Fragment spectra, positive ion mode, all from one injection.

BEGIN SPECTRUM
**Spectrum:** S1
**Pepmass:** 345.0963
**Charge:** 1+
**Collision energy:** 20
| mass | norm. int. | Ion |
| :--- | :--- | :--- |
| 315.049 | 999 | C16H11O7+ loss of C2H6 |
| 345.099 | 267 | C18H17O7+ precursor |
| 182.993 | 229 |  |
| 312.065 | 187 |  |
| 154.998 | 180 |  |
| 133.064 | 144 | C9H9O+ |
| 287.055 | 139 | C15H11O6+ loss of C3H6O |
| 330.072 | 120 |  |
| 316.060 | 107 |  |
| 316.046 | 81 |  |
| 135.043 | 79 | C8H7O2+ |
| 301.057 | 73 |  |
| 300.055 | 71 |  |
| 313.054 | 52 |  |
| 286.704 | 52 |  |
| 329.040 | 44 |  |
| 133.072 | 38 |  |
| 272.034 | 35 |  |
| 297.045 | 33 |  |
| 180.007 | 25 |  |
| 132.061 | 22 |  |
END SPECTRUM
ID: C18H16O7, [M+H]+: Nevadensin or an isomer (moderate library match). COc1ccc(-c2cc(=O)c3c(O)c(OC)c(O)c(OC)c3o2)cc1. Eluted at 0.5 min.

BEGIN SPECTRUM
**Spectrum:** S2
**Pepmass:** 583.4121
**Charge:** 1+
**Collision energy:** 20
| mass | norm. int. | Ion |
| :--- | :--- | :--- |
| 128.062 | 999 |  |
| 247.151 | 999 |  |
| 221.154 | 694 | C14H21O2+ |
| 566.381 | 584 |  |
| 167.106 | 557 | C10H15O2+ |
| 199.150 | 496 | C15H19+ |
| 119.083 | 445 |  |
| 197.131 | 425 | C15H17+ |
| 107.084 | 399 | C8H11+ |
| 173.134 | 391 | C13H17+ |
| 169.105 | 390 |  |
| 145.099 | 375 | C11H13+ |
| 169.092 | 350 |  |
| 221.111 | 335 |  |
| 123.120 | 308 |  |
| 171.116 | 284 | C13H15+ |
| 235.147 | 281 | C18H19+ |
| 147.082 | 265 | C10H11O+ |
| 137.098 | 240 | C9H13O+ |
| 221.132 | 233 | C17H17+ |
| 267.178 | 233 |  |
| 211.150 | 230 | C16H19+ |
| 135.117 | 222 | C10H15+ |
| 245.132 | 222 | C19H17+ |
| 188.127 | 212 |  |
| 264.139 | 212 |  |
| 133.096 | 209 |  |
| 201.156 | 204 |  |
| 261.176 | 204 |  |
| 193.094 | 200 |  |
| 565.427 | 199 |  |
| 209.135 | 198 | C16H17+ |
| 170.108 | 195 |  |
| 173.123 | 190 |  |
| 155.090 | 187 |  |
| 183.118 | 187 | C14H15+ |
END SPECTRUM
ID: The ion is C40H55O3+. This ion alone may not settle the call. (p = 0.98). Eluted at 2.6 min.

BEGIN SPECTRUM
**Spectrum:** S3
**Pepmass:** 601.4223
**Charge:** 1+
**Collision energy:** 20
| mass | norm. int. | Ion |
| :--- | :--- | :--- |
| 221.153 | 999 | C14H21O2+ |
| 165.092 | 526 | C10H13O2+ |
| 145.102 | 404 | C11H13+ |
| 157.103 | 395 | C12H13+ |
| 121.103 | 368 |  |
| 601.424 | 339 | C40H57O4+ precursor |
| 159.118 | 318 | C12H15+ |
| 119.087 | 307 | C9H11+ |
| 133.103 | 282 | C10H13+ |
| 171.117 | 268 | C13H15+ |
| 169.103 | 236 |  |
| 107.088 | 216 |  |
| 105.073 | 205 |  |
| 203.146 | 202 |  |
| 197.131 | 184 | C15H17+ |
| 185.133 | 167 | C14H17+ |
| 131.087 | 162 | C10H11+ |
| 199.146 | 160 | C15H19+ |
| 175.116 | 156 |  |
| 143.087 | 150 |  |
| 222.157 | 150 |  |
| 109.102 | 149 | C8H13+ |
| 211.149 | 148 | C16H19+ |
| 223.148 | 146 | C17H19+ |
| 147.081 | 142 | C10H11O+ |
| 173.134 | 142 | C13H17+ |
| 147.117 | 134 | C11H15+ |
| 123.084 | 133 |  |
| 163.116 | 125 |  |
| 135.117 | 122 | C10H15+ |
| 181.124 | 120 | C11H17O2+ |
| 187.146 | 112 | C14H19+ |
| 195.118 | 109 | C15H15+ |
| 158.103 | 95 |  |
| 209.138 | 95 |  |
| 183.124 | 93 |  |
END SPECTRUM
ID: The ion is C40H57O4+. Class: Prenol lipids. (p = 0.99). Eluted at 2.7 min.

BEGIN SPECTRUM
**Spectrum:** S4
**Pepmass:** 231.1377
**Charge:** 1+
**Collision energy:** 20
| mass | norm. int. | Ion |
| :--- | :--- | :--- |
| 131.087 | 999 | C10H11+ |
| 144.095 | 615 |  |
| 105.070 | 615 | C8H9+ |
| 157.101 | 457 | C12H13+ loss of C3H6O2 |
| 185.133 | 428 | C14H17+ loss of CH2O2 |
| 148.081 | 385 |  |
| 128.064 | 323 |  |
| 143.086 | 320 | C11H11+ loss of C4H8O2 |
| 145.106 | 311 |  |
| 129.070 | 293 | C10H9+ |
| 142.077 | 286 |  |
| 121.067 | 261 |  |
| 157.062 | 208 |  |
| 213.131 | 207 |  |
| 169.098 | 192 |  |
| 129.053 | 183 |  |
| 155.093 | 179 |  |
| 159.118 | 179 | C12H15+ loss of C3H4O2 |
| 179.087 | 164 | C14H11+ loss of CH8O2 |
| 145.095 | 155 |  |
| 142.084 | 149 |  |
| 117.075 | 143 |  |
| 119.048 | 143 | C8H7O+ |
| 157.070 | 141 |  |
| 127.055 | 133 | C10H7+ |
| 141.066 | 128 |  |
| 171.114 | 118 |  |
| 107.053 | 115 |  |
| 115.056 | 105 | C9H7+ |
| 119.084 | 105 | C9H11+ |
| 121.093 | 102 |  |
| 165.065 | 100 |  |
| 185.184 | 92 |  |
| 133.066 | 88 | C9H9O+ loss of C6H10O |
| 107.086 | 79 | C8H11+ |
| 195.115 | 79 | C15H15+ loss of 2 H2O |
END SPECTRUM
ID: The ion is C15H19O2+. Class: Prenol lipids. (p = 1.00). Eluted at 0.5 min.
Candidates for C15H18O2 [M+H]+, with the chance of each: Eremanthin, C=C1C(=O)OC2C1CC=C(C)C1CCC(=C)C12 (0.21); C=C1C(=O)OC2C1CCC1(C)C3CC3C(=C)C21 (0.10); Dehydrocostus lactone, C=C1C(=O)OC2C1CCC(=C)C1CCC(=C)C12 (0.05); not listed (0.64)

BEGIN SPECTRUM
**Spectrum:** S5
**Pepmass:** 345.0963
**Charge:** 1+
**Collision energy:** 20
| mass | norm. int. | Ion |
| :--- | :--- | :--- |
| 315.049 | 999 | C16H11O7+ loss of C2H6 |
| 345.095 | 372 | C18H17O7+ precursor |
| 182.991 | 303 |  |
| 316.051 | 235 |  |
| 312.064 | 176 |  |
| 155.002 | 163 |  |
| 133.063 | 144 | C9H9O+ |
| 287.052 | 141 | C15H11O6+ loss of C3H6O |
| 330.085 | 125 |  |
| 135.042 | 113 | C8H7O2+ |
| 213.043 | 89 |  |
| 182.999 | 86 |  |
| 124.003 | 85 |  |
| 154.991 | 83 |  |
| 330.060 | 57 |  |
| 317.047 | 50 |  |
| 331.082 | 48 | C17H15O7+ loss of CH2 |
| 180.009 | 41 |  |
| 228.080 | 36 |  |
| 227.073 | 33 |  |
| 288.055 | 30 |  |
| 313.081 | 28 |  |
| 284.069 | 27 |  |
| 316.005 | 27 |  |
| 313.062 | 26 |  |
| 152.009 | 26 |  |
| 283.071 | 25 |  |
| 185.059 | 24 |  |
| 169.005 | 23 |  |
| 259.052 | 23 |  |
| 132.058 | 23 |  |
| 100.008 | 23 |  |
| 175.077 | 22 |  |
END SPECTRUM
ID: Nevadensin, COc1ccc(-c2cc(=O)c3c(O)c(OC)c(O)c(OC)c3o2)cc1 or a close isomer (C18H16O7, [M+H]+). Class: Flavonoids. (p = 0.95). Eluted at 0.5 min.
Candidates for C18H16O7 [M+H]+, with the chance of each: Nevadensin, COc1ccc(-c2cc(=O)c3c(O)c(OC)c(O)c(OC)c3o2)cc1 (0.18); not listed (0.82)

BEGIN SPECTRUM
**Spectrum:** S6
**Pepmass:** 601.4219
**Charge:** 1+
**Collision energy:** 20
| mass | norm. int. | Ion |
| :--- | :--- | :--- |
| 221.153 | 999 | C14H21O2+ |
| 119.085 | 608 | C9H11+ |
| 165.092 | 415 | C10H13O2+ |
| 157.100 | 349 | C12H13+ |
| 159.113 | 337 |  |
| 121.103 | 255 | C9H13+ |
| 147.118 | 252 | C11H15+ |
| 171.115 | 250 | C13H15+ |
| 107.087 | 246 | C8H11+ |
| 145.099 | 235 | C11H13+ |
| 131.086 | 218 | C10H11+ |
| 173.136 | 214 |  |
| 203.143 | 178 | C14H19O+ |
| 209.132 | 172 | C16H17+ |
| 197.130 | 170 | C15H17+ |
| 105.072 | 157 |  |
| 185.133 | 148 | C14H17+ |
| 207.112 | 148 |  |
| 161.134 | 133 | C12H17+ |
| 145.107 | 125 |  |
| 137.099 | 124 |  |
| 222.156 | 123 |  |
| 147.082 | 119 | C10H11O+ |
| 133.099 | 116 | C10H13+ |
| 169.103 | 111 |  |
| 123.081 | 111 | C8H11O+ |
| 155.108 | 110 | C9H15O2+ |
| 135.116 | 109 | C10H15+ |
| 175.150 | 108 | C13H19+ |
| 181.120 | 108 | C11H17O2+ |
| 187.146 | 107 |  |
| 159.123 | 105 |  |
| 143.089 | 105 |  |
| 183.114 | 103 |  |
| 109.102 | 101 | C8H13+ |
| 133.107 | 100 |  |
END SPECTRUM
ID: The ion is C40H57O4+. (p = 1.00). Eluted at 2.7 min.

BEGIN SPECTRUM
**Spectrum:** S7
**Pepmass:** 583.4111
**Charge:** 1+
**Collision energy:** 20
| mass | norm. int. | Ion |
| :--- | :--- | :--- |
| 221.115 | 999 | C13H17O3+ |
| 234.139 | 513 |  |
| 185.132 | 314 | C14H17+ |
| 256.128 | 312 |  |
| 221.152 | 278 | C14H21O2+ |
| 266.188 | 251 |  |
| 288.194 | 251 |  |
| 171.122 | 233 |  |
| 223.152 | 233 |  |
| 125.063 | 226 |  |
| 209.132 | 224 | C16H17+ |
| 145.106 | 221 |  |
| 179.084 | 208 | C14H11+ |
| 133.102 | 201 | C10H13+ |
| 300.207 | 201 |  |
| 119.086 | 194 | C9H11+ |
| 225.164 | 183 | C17H21+ |
| 235.150 | 168 | C18H19+ |
| 195.124 | 167 |  |
| 131.083 | 163 |  |
| 217.148 | 163 |  |
| 157.098 | 154 |  |
| 283.209 | 154 | C20H27O+ |
| 197.133 | 149 | C15H17+ |
| 173.129 | 140 |  |
| 143.090 | 140 |  |
| 181.104 | 136 |  |
| 197.143 | 136 |  |
| 272.169 | 127 |  |
| 123.129 | 124 |  |
| 229.161 | 124 | C16H21O+ |
| 246.142 | 124 |  |
| 222.139 | 123 |  |
| 159.122 | 118 |  |
| 187.156 | 118 |  |
| 157.108 | 115 |  |
END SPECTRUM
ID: The ion is C40H55O3+. This ion alone may not settle the call. (p = 0.97). Eluted at 2.6 min.

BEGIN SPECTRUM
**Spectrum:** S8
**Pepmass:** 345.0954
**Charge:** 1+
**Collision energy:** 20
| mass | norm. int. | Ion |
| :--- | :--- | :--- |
| 315.052 | 999 | C16H11O7+ loss of C2H6 |
| 182.992 | 288 |  |
| 316.052 | 266 |  |
| 287.056 | 139 | C15H11O6+ loss of C3H6O |
| 312.052 | 106 |  |
| 154.999 | 100 |  |
| 312.075 | 97 |  |
| 135.045 | 86 | C8H7O2+ |
| 133.063 | 82 | C9H9O+ |
| 228.062 | 72 |  |
| 330.070 | 71 |  |
| 331.072 | 71 |  |
| 154.992 | 70 |  |
| 133.027 | 44 |  |
| 330.055 | 42 |  |
| 198.019 | 41 |  |
| 330.082 | 41 |  |
| 313.069 | 41 | C17H13O6+ loss of CH4O |
| 228.082 | 37 |  |
| 317.047 | 28 |  |
| 256.090 | 26 |  |
| 134.070 | 25 |  |
| 284.075 | 25 |  |
| 213.040 | 25 | C9H9O6+ |
| 132.055 | 24 |  |
| 167.080 | 24 |  |
| 284.059 | 23 |  |
| 118.040 | 21 |  |
| 179.997 | 20 |  |
END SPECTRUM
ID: Formula C18H16O7, ion [M+H]+. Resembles Nevadensin (c1(OC)ccc(-c2cc(=O)c3c(O)c(OC)c(O)c(OC)c3o2)cc1) but not peak for peak; possibly an isomer. Eluted at 0.4 min.

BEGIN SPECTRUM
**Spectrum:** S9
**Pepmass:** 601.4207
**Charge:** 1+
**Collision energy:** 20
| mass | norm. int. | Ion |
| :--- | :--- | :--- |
| 157.101 | 999 | C12H13+ |
| 145.101 | 902 | C11H13+ |
| 167.109 | 762 | C10H15O2+ |
| 107.086 | 727 | C8H11+ |
| 159.117 | 707 | C12H15+ |
| 147.120 | 606 |  |
| 119.087 | 576 | C9H11+ |
| 171.116 | 568 | C13H15+ |
| 133.102 | 532 | C10H13+ |
| 211.151 | 517 | C16H19+ |
| 169.108 | 458 |  |
| 221.132 | 452 | C17H17+ |
| 109.102 | 439 | C8H13+ |
| 185.136 | 437 |  |
| 143.084 | 428 | C11H11+ |
| 233.163 | 401 |  |
| 223.139 | 398 |  |
| 195.114 | 370 |  |
| 261.159 | 360 |  |
| 121.105 | 342 |  |
| 199.153 | 333 |  |
| 255.173 | 333 | C18H23O+ |
| 105.074 | 331 |  |
| 207.133 | 331 |  |
| 121.097 | 330 |  |
| 197.137 | 324 |  |
| 135.077 | 321 |  |
| 183.117 | 321 | C14H15+ |
| 158.107 | 320 |  |
| 208.128 | 319 |  |
| 235.147 | 312 | C18H19+ |
| 163.110 | 304 | C11H15O+ |
| 233.152 | 297 | C15H21O2+ |
| 223.157 | 295 |  |
| 284.213 | 295 |  |
| 122.105 | 295 |  |
END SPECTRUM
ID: The ion is C40H57O4+. (p = 1.00). Eluted at 2.5 min.

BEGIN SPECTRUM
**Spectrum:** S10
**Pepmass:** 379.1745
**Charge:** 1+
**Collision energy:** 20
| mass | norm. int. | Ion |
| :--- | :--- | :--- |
| 169.100 | 999 | C13H13+ |
| 105.068 | 747 | C8H9+ |
| 197.104 | 621 |  |
| 154.078 | 511 |  |
| 129.064 | 491 |  |
| 182.080 | 485 |  |
| 157.098 | 338 |  |
| 119.085 | 317 | C9H11+ |
| 195.079 | 309 | C14H11O+ |
| 166.076 | 300 |  |
| 133.064 | 262 | C9H9O+ |
| 105.077 | 259 |  |
| 172.081 | 256 |  |
| 182.069 | 255 |  |
| 155.081 | 254 |  |
| 128.059 | 251 |  |
| 209.090 | 241 |  |
| 129.071 | 214 | C10H9+ |
| 130.077 | 213 |  |
| 156.096 | 205 |  |
| 213.089 | 192 | C14H13O2+ |
| 198.108 | 173 |  |
| 121.064 | 169 | C8H9O+ |
| 197.086 | 167 |  |
| 153.070 | 159 | C12H9+ |
| 187.115 | 154 |  |
| 185.101 | 146 |  |
| 225.090 | 144 |  |
| 158.074 | 142 |  |
| 243.097 | 139 |  |
| 141.076 | 135 |  |
| 131.050 | 127 | C9H7O+ |
| 157.059 | 127 |  |
| 183.082 | 127 |  |
| 131.091 | 123 |  |
| 215.116 | 123 |  |
END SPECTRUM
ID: The ion is C20H27O7+. (p = 0.96). Eluted at 0.4 min.

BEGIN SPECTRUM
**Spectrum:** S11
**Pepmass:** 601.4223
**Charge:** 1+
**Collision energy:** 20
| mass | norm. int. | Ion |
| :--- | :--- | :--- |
| 221.154 | 999 | C14H21O2+ |
| 165.091 | 544 | C10H13O2+ |
| 157.103 | 506 |  |
| 145.100 | 412 | C11H13+ |
| 159.117 | 384 | C12H15+ |
| 133.103 | 347 | C10H13+ |
| 171.119 | 339 | C13H15+ |
| 119.087 | 284 |  |
| 121.101 | 261 | C9H13+ |
| 107.087 | 244 | C8H11+ |
| 601.419 | 216 | C40H57O4+ precursor |
| 197.132 | 208 | C15H17+ |
| 147.118 | 201 | C11H15+ |
| 199.148 | 197 | C15H19+ |
| 173.133 | 182 | C13H17+ |
| 222.155 | 180 |  |
| 195.116 | 166 | C15H15+ |
| 169.103 | 161 | C13H13+ |
| 135.119 | 155 | C10H15+ |
| 109.103 | 149 | C8H13+ |
| 131.086 | 142 | C10H11+ |
| 209.135 | 139 | C16H17+ |
| 183.115 | 139 | C14H15+ |
| 143.088 | 137 |  |
| 155.108 | 135 | C9H15O2+ |
| 185.129 | 135 |  |
| 187.151 | 132 |  |
| 225.163 | 131 | C17H21+ |
| 491.350 | 130 | C33H47O3+ |
| 147.081 | 130 | C10H11O+ |
| 221.134 | 126 | C17H17+ |
| 203.144 | 122 | C14H19O+ |
| 123.078 | 116 |  |
| 151.075 | 112 | C9H11O2+ |
| 215.141 | 106 | C15H19O+ |
| 175.151 | 105 |  |
END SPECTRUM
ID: The ion is C40H57O4+. Class: Prenol lipids. (p = 0.99). Eluted at 2.7 min.
Candidates for C40H56O4 [M+H]+, with the chance of each: 9'-cis-neoxanthin, CC(C=C=C1C(C)(C)CC(O)CC1(C)O)=CC=CC(C)=CC=CC=C(C)C=CC=C(C)C=CC12OC1(C)CC(O)CC2(C)C (0.15); Nostoxanthin, CC(C=CC=C(C)C=CC1=C(C)CC(O)C(O)C1(C)C)=CC=CC=C(C)C=CC=C(C)C=CC1=C(C)CC(O)C(O)C1(C)C (0.03); not listed (0.82)

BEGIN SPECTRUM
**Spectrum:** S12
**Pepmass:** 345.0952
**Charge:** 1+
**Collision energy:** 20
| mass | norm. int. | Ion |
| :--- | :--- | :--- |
| 315.050 | 999 | C16H11O7+ loss of C2H6 |
| 345.096 | 239 | C18H17O7+ precursor |
| 182.993 | 229 |  |
| 312.061 | 191 |  |
| 154.999 | 170 |  |
| 330.066 | 106 |  |
| 316.050 | 96 |  |
| 330.085 | 88 |  |
| 133.067 | 78 | C9H9O+ |
| 135.046 | 64 | C8H7O2+ |
| 287.052 | 60 | C15H11O6+ loss of C3H6O |
| 317.060 | 35 |  |
| 228.089 | 29 |  |
| 331.077 | 27 |  |
| 313.063 | 22 |  |
| 228.077 | 22 |  |
END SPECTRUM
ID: Formula C18H16O7, ion [M+H]+. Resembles Nevadensin (COc1ccc(-c2cc(=O)c3c(O)c(OC)c(O)c(OC)c3o2)cc1) but not peak for peak; possibly an isomer. Class: Flavonoids. Eluted at 0.4 min.

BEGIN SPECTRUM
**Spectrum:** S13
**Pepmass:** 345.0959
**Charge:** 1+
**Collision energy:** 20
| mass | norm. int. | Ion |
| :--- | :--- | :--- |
| 315.050 | 999 | C16H11O7+ loss of C2H6 |
| 182.992 | 391 |  |
| 345.097 | 231 | C18H17O7+ precursor |
| 316.055 | 206 |  |
| 154.999 | 203 |  |
| 312.067 | 193 |  |
| 133.064 | 159 | C9H9O+ |
| 330.065 | 120 |  |
| 135.031 | 84 |  |
| 186.059 | 81 |  |
| 330.081 | 78 |  |
| 287.040 | 65 |  |
| 135.044 | 49 | C8H7O2+ |
| 228.076 | 48 |  |
| 331.081 | 46 | C17H15O7+ loss of CH2 |
| 313.068 | 43 |  |
| 183.993 | 40 |  |
| 180.002 | 35 |  |
| 287.062 | 35 |  |
| 317.047 | 34 |  |
| 132.056 | 28 |  |
| 175.082 | 26 |  |
| 288.059 | 24 |  |
| 197.054 | 22 |  |
| 317.063 | 21 |  |
| 168.010 | 21 |  |
| 180.009 | 21 |  |
| 256.073 | 20 |  |
END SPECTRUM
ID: Level 3: C18H16O7 | [M+H]+ | Nevadensin or isomer | c1cc(OC)ccc1-c1cc(=O)c2c(O)c(OC)c(O)c(OC)c2o1. Belongs to Flavonoids. Eluted at 0.4 min.

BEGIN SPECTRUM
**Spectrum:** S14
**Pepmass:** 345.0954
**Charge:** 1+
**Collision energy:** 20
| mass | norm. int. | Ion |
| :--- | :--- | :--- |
| 315.050 | 999 | C16H11O7+ loss of C2H6 |
| 345.095 | 221 | C18H17O7+ precursor |
| 182.992 | 199 |  |
| 316.054 | 184 |  |
| 330.072 | 175 |  |
| 154.998 | 160 |  |
| 312.066 | 153 |  |
| 133.064 | 137 | C9H9O+ |
| 135.045 | 66 | C8H7O2+ |
| 183.005 | 55 |  |
| 287.048 | 51 |  |
| 132.057 | 41 |  |
| 180.008 | 40 |  |
| 315.092 | 30 |  |
| 313.058 | 29 |  |
| 228.081 | 28 |  |
END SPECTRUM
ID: Neutral formula C18H16O7 ([M+H]+); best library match Nevadensin, SMILES COc1ccc(-c2cc(=O)c3c(O)c(OC)c(O)c(OC)c3o2)cc1. Compound class: Flavonoids. Eluted at 0.5 min.

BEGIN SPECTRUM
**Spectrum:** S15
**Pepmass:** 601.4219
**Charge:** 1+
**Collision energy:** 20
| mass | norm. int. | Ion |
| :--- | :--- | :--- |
| 221.156 | 999 | C14H21O2+ |
| 119.088 | 521 |  |
| 145.104 | 464 |  |
| 165.091 | 421 | C10H13O2+ |
| 157.105 | 362 |  |
| 133.103 | 354 |  |
| 159.117 | 350 | C12H15+ |
| 197.128 | 347 |  |
| 209.130 | 309 | C16H17+ |
| 121.102 | 289 | C9H13+ |
| 131.085 | 277 | C10H11+ |
| 171.119 | 272 |  |
| 185.133 | 259 | C14H17+ |
| 199.152 | 255 |  |
| 143.089 | 244 |  |
| 107.087 | 239 | C8H11+ |
| 105.068 | 238 | C8H9+ |
| 147.112 | 228 |  |
| 249.161 | 209 | C19H21+ |
| 223.148 | 205 | C17H19+ |
| 183.121 | 205 |  |
| 239.180 | 186 | C18H23+ |
| 107.080 | 159 |  |
| 211.149 | 158 | C16H19+ |
| 197.136 | 150 |  |
| 163.115 | 147 |  |
| 237.164 | 147 | C18H21+ |
| 155.110 | 144 |  |
| 147.121 | 135 |  |
| 491.348 | 133 | C33H47O3+ |
| 149.102 | 130 |  |
| 195.124 | 129 |  |
| 210.139 | 128 |  |
| 181.105 | 124 |  |
| 181.119 | 123 |  |
| 161.136 | 122 |  |
END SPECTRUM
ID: The ion is C40H57O4+. (p = 0.99). Eluted at 2.7 min.

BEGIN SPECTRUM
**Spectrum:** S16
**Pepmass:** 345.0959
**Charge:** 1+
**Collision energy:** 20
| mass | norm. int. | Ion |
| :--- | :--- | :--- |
| 315.050 | 999 | C16H11O7+ loss of C2H6 |
| 316.054 | 231 |  |
| 182.994 | 212 |  |
| 312.066 | 161 |  |
| 330.075 | 149 |  |
| 154.996 | 141 |  |
| 135.044 | 119 | C8H7O2+ |
| 133.067 | 116 |  |
| 287.055 | 77 | C15H11O6+ loss of C3H6O |
| 312.051 | 75 |  |
| 284.058 | 55 |  |
| 180.006 | 44 |  |
| 317.055 | 44 |  |
| 313.065 | 36 |  |
| 228.071 | 35 |  |
| 132.058 | 31 |  |
| 213.039 | 21 | C9H9O6+ |
| 241.049 | 21 |  |
END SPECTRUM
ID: C18H16O7, [M+H]+: Nevadensin or an isomer (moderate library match). COc1ccc(-c2cc(=O)c3c(O)c(OC)c(O)c(OC)c3o2)cc1. Eluted at 0.4 min.

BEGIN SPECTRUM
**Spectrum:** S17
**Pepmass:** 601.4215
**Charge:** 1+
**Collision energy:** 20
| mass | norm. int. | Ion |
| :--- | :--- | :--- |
| 221.154 | 999 | C14H21O2+ |
| 165.092 | 489 | C10H13O2+ |
| 119.086 | 390 | C9H11+ |
| 159.117 | 374 | C12H15+ |
| 121.104 | 342 |  |
| 145.103 | 336 |  |
| 157.103 | 307 | C12H13+ |
| 171.118 | 297 | C13H15+ |
| 133.103 | 297 | C10H13+ |
| 601.425 | 281 | C40H57O4+ precursor |
| 107.087 | 275 | C8H11+ |
| 197.133 | 250 | C15H17+ |
| 173.135 | 224 |  |
| 147.117 | 223 | C11H15+ |
| 131.083 | 221 |  |
| 185.131 | 205 | C14H17+ |
| 203.146 | 182 |  |
| 195.117 | 180 | C15H15+ |
| 209.130 | 161 | C16H17+ |
| 105.071 | 150 | C8H9+ |
| 183.119 | 145 |  |
| 169.102 | 143 | C13H13+ |
| 109.102 | 140 | C8H13+ |
| 211.148 | 139 | C16H19+ |
| 145.096 | 132 |  |
| 143.088 | 132 |  |
| 583.413 | 131 | C40H55O3+ loss of H2O |
| 137.098 | 126 |  |
| 222.158 | 126 |  |
| 155.107 | 117 | C9H15O2+ |
| 147.083 | 115 |  |
| 123.082 | 114 | C8H11O+ |
| 175.153 | 113 |  |
| 163.112 | 112 | C11H15O+ |
| 265.191 | 106 |  |
| 237.162 | 106 | C18H21+ |
END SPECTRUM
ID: The ion is C40H57O4+. Class: Prenol lipids. (p = 1.00). Eluted at 2.7 min.

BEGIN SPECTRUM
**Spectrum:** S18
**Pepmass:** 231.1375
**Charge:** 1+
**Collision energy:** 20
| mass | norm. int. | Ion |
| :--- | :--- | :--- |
| 129.071 | 999 | C10H9+ |
| 105.069 | 692 | C8H9+ |
| 185.134 | 666 | C14H17+ loss of CH2O2 |
| 157.105 | 662 |  |
| 128.063 | 569 |  |
| 155.086 | 519 | C12H11+ loss of C3H8O2 |
| 131.083 | 507 |  |
| 142.078 | 388 |  |
| 143.083 | 364 |  |
| 195.112 | 301 |  |
| 173.089 | 202 |  |
| 131.090 | 197 |  |
| 121.070 | 197 |  |
| 135.084 | 192 |  |
| 107.085 | 189 | C8H11+ |
| 141.070 | 185 | C11H9+ loss of C4H10O2 |
| 180.092 | 163 |  |
| 127.054 | 157 | C10H7+ |
| 160.118 | 157 |  |
| 159.123 | 152 |  |
| 135.074 | 144 |  |
| 132.090 | 139 |  |
| 172.128 | 131 |  |
| 149.091 | 123 |  |
| 117.070 | 107 | C9H9+ |
| 165.074 | 93 |  |
| 143.060 | 87 |  |
| 117.078 | 85 |  |
| 134.097 | 84 |  |
| 141.060 | 81 |  |
| 189.101 | 79 |  |
| 159.111 | 73 |  |
| 187.145 | 73 |  |
| 156.098 | 68 |  |
| 175.087 | 68 |  |
| 214.071 | 66 |  |
END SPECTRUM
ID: The ion is C15H19O2+. Class: Prenol lipids. (p = 1.00). Eluted at 0.5 min.
Candidates for C15H18O2 [M+H]+, with the chance of each: Eremanthin, C=C1C(=O)OC2C1CC=C(C)C1CCC(=C)C12 (0.07); C=C1C(=O)OC2C1CCC1(C)C3CC3C(=C)C21 (0.03); not listed (0.90)

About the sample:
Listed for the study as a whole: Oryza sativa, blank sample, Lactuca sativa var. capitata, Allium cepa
Mass spectrometer: Waters Xevo G2 Q-Tof
Sample metadata: cultivar: Coconut ice; tissue: leaf, stem; organism: Helianthus annuus; growth med: soil (promix and vermiculite)
Dataset: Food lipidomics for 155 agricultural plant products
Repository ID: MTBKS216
